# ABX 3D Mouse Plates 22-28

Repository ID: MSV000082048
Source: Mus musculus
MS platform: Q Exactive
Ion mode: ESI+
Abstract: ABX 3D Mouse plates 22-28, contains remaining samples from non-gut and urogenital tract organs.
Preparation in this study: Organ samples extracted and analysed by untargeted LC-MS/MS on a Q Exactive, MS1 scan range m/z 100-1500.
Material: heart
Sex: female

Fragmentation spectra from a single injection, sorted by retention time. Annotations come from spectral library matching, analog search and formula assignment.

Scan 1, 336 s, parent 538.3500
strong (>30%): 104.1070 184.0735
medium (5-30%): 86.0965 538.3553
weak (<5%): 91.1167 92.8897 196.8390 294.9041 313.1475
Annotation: Lipid LPC 18:1;O (C26H52NO8P, [M+H]+); chains and positions are not fixed.
Peak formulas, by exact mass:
86.0965 C5H12N+
104.1070 C5H14NO+
184.0735 C5H15NO4P+
538.3553 precursor

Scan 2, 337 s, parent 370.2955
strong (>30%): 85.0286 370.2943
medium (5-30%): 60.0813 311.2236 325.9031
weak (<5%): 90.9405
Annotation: Level 3: CAR 14:1 | C21H39NO4 | [M+H]+.
Peak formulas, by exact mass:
60.0813 C3H10N+
85.0286 C4H5O2+
370.2943 precursor

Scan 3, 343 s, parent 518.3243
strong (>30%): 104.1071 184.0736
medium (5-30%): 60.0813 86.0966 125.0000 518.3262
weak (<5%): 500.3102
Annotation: Level 3: LPC 18:3 | C26H48NO7P | [M+H]+.
Peak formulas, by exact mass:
60.0813 C3H10N+
86.0966 C5H12N+
104.1071 C5H14NO+
125.0000 C2H6O4P+
184.0736 C5H15NO4P+
518.3262 precursor

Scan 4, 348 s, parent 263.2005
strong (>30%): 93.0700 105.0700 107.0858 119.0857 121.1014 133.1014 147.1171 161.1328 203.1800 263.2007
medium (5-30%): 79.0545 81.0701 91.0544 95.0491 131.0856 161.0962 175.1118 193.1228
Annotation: Ion formula C17H27O2+; adduct and structure open.
Peak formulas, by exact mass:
79.0545 C6H7+
81.0701 C6H9+
91.0544 C7H7+
93.0700 C7H9+
95.0491 C6H7O+
105.0700 C8H9+
107.0858 C8H11+
119.0857 C9H11+
121.1014 C9H13+
131.0856 C10H11+
133.1014 C10H13+
147.1171 C11H15+
161.0962 C11H13O+
161.1328 C12H17+
175.1118 C12H15O+ (C5H12O lost)
193.1228 C12H17O2+ (C5H10 lost)
203.1800 C15H23+ (C2H4O2 lost)
263.2007 precursor

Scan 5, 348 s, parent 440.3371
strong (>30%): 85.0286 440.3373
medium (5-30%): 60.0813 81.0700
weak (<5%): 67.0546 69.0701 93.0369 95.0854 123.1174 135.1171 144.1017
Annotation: Fragments are those of a acylcarnitine. Mass fits CAR 18:2;O, C25H45NO5, as [M+H]+.
Peak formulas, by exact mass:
60.0813 C3H10N+
81.0700 C6H9+
85.0286 C4H5O2+
95.0854 C7H11+
440.3373 precursor

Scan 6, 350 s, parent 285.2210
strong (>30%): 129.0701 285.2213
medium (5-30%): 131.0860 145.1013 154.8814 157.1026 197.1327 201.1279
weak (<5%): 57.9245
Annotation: Ion formula C20H29O+; adduct and structure open.
Peak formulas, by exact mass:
129.0701 C10H9+
131.0860 C10H11+
145.1013 C11H13+
197.1327 C15H17+ (C5H12O lost)
201.1279 C14H17O+ (C6H12 lost)
285.2213 precursor

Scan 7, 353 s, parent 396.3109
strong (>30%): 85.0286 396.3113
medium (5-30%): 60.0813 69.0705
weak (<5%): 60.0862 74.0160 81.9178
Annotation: Ion formula C23H42NO4+; adduct and structure open.
Peak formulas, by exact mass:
60.0813 C3H10N+
69.0705 C5H9+
85.0286 C4H5O2+
396.3113 precursor

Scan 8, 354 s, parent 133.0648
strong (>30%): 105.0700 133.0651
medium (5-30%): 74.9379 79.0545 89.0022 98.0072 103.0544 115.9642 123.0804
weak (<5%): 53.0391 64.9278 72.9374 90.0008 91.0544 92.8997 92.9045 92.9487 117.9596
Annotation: Ion formula C9H9O+; adduct and structure open. Class: Benzene and substituted derivatives.
Peak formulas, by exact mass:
79.0545 C6H7+ (C3H2O lost)
91.0544 C7H7+ (C2H2O lost)
103.0544 C8H7+ (CH2O lost)
105.0700 C8H9+ (CO lost)
133.0651 precursor

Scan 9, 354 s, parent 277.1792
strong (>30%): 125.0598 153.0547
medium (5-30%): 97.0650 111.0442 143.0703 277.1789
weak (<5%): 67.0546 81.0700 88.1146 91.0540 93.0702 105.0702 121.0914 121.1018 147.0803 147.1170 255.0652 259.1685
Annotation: Ion formula C17H25O3+; adduct and structure open.
Peak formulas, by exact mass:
97.0650 C6H9O+
111.0442 C6H7O2+
125.0598 C7H9O2+
143.0703 C7H11O3+
147.0803 C10H11O+
153.0547 C8H9O3+
277.1789 precursor

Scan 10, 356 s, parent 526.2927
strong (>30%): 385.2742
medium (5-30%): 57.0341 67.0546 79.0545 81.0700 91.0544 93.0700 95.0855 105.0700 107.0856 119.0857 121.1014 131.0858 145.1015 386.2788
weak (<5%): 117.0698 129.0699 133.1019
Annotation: Fragments are those of a lysophosphatidylethanolamine. Mass fits LPE 22:6, C27H44NO7P, as [M+H]+.
Peak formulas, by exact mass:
57.0341 C3H5O+
67.0546 C5H7+
79.0545 C6H7+
81.0700 C6H9+
91.0544 C7H7+
93.0700 C7H9+
95.0855 C7H11+
105.0700 C8H9+
107.0856 C8H11+
119.0857 C9H11+
121.1014 C9H13+
129.0699 C10H9+
131.0858 C10H11+
145.1015 C11H13+
385.2742 C25H37O3+

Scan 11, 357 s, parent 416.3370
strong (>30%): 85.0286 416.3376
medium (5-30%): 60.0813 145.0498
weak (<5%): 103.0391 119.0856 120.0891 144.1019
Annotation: CAR 16:0;O, C23H45NO5, [M+H]+; acylcarnitine by its class-specific fragments.
Peak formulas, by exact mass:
60.0813 C3H10N+
85.0286 C4H5O2+
145.0498 C6H9O4+
416.3376 precursor

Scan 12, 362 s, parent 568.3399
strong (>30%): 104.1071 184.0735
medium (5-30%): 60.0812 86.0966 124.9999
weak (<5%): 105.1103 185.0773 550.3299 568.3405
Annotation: lysophosphatidylcholine; LPC 22:6; C30H50NO7P; [M+H]+.
Peak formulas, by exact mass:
60.0812 C3H10N+
86.0966 C5H12N+
104.1071 C5H14NO+
124.9999 C2H6O4P+
184.0735 C5H15NO4P+
568.3405 precursor

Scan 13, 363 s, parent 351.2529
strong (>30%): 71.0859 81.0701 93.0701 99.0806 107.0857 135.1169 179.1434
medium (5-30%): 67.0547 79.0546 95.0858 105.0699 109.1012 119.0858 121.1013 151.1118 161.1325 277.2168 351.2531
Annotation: Ion formula C21H35O4+; adduct and structure open.
Peak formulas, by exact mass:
67.0547 C5H7+
71.0859 C5H11+
79.0546 C6H7+
81.0701 C6H9+
93.0701 C7H9+
95.0858 C7H11+
99.0806 C6H11O+
105.0699 C8H9+
107.0857 C8H11+
109.1012 C8H13+
119.0858 C9H11+
121.1013 C9H13+
135.1169 C10H15+
151.1118 C10H15O+
161.1325 C12H17+
179.1434 C12H19O+
277.2168 C18H29O2+ (C3H6O2 lost)
351.2531 precursor

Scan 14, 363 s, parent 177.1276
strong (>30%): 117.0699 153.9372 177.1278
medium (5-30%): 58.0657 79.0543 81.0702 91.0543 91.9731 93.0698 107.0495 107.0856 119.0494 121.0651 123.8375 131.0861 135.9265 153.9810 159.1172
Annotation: Ion formula C12H17O+; adduct and structure open.
Peak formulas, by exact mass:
79.0543 C6H7+ (C6H10O lost)
81.0702 C6H9+ (C6H8O lost)
91.0543 C7H7+ (C5H10O lost)
93.0698 C7H9+ (C5H8O lost)
107.0495 C7H7O+ (C5H10 lost)
107.0856 C8H11+ (C4H6O lost)
117.0699 C9H9+ (C3H8O lost)
119.0494 C8H7O+ (C4H10 lost)
121.0651 C8H9O+ (C4H8 lost)
131.0861 C10H11+ (C2H6O lost)
159.1172 C12H15+ (H2O lost)
177.1278 precursor

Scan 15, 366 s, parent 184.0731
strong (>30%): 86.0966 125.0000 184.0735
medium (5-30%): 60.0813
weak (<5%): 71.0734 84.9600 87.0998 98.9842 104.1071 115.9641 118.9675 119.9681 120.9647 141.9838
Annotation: Ion formula C5H15NO4P+; adduct and structure open.
Peak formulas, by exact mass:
60.0813 C3H10N+
86.0966 C5H12N+ (H3PO4 lost)
98.9842 H4O4P+ (C5H11N lost)
125.0000 C2H6O4P+ (C3H9N lost)
184.0735 precursor

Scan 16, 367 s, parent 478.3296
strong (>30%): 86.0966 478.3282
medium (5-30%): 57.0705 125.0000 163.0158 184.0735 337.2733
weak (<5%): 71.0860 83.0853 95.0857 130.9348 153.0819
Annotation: Ion formula C24H49NO6P+; adduct and structure open. Class: Glycerophospholipids.
Peak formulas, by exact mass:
57.0705 C4H9+
71.0860 C5H11+
83.0853 C6H11+
86.0966 C5H12N+
95.0857 C7H11+
125.0000 C2H6O4P+
163.0158 C5H8O4P+
184.0735 C5H15NO4P+
337.2733 C21H37O3+
478.3282 precursor

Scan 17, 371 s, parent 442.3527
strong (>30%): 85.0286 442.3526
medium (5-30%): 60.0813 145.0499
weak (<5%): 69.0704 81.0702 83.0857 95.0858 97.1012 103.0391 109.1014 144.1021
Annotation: [M+H]+ of CAR 18:1;O, C25H47NO5 (rule-based lipid annotation).
Peak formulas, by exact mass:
60.0813 C3H10N+
85.0286 C4H5O2+
144.1021 C7H14NO2+
145.0499 C6H9O4+
442.3526 precursor

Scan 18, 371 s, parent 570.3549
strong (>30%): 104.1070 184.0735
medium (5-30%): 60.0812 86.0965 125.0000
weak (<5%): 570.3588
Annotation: lysophosphatidylcholine; LPC 22:5; C30H52NO7P; [M+H]+.
Peak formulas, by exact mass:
60.0812 C3H10N+
86.0965 C5H12N+
104.1070 C5H14NO+
125.0000 C2H6O4P+
184.0735 C5H15NO4P+
570.3588 precursor

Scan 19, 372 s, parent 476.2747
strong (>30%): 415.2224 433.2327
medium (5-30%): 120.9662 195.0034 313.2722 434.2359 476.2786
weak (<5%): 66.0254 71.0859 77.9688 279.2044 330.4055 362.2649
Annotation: [M+Na]+ of LPE 16:0, C21H44NO7P; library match, given at the level the spectrum supports.
Peak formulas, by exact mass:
195.0034 C3H9NaO6P+
415.2224 C19H37NaO6P+ (C2H7NO lost)
433.2327 C19H39NaO7P+ (C2H5N lost)
476.2786 precursor

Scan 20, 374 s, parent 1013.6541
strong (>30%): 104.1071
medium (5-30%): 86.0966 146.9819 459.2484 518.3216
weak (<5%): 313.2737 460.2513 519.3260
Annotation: Ion formula C48H100N2NaO14P2+; adduct and structure open.
Peak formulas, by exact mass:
86.0966 C5H12N+
104.1071 C5H14NO+
146.9819 C2H5NaO4P+
518.3216 C24H50NNaO7P+
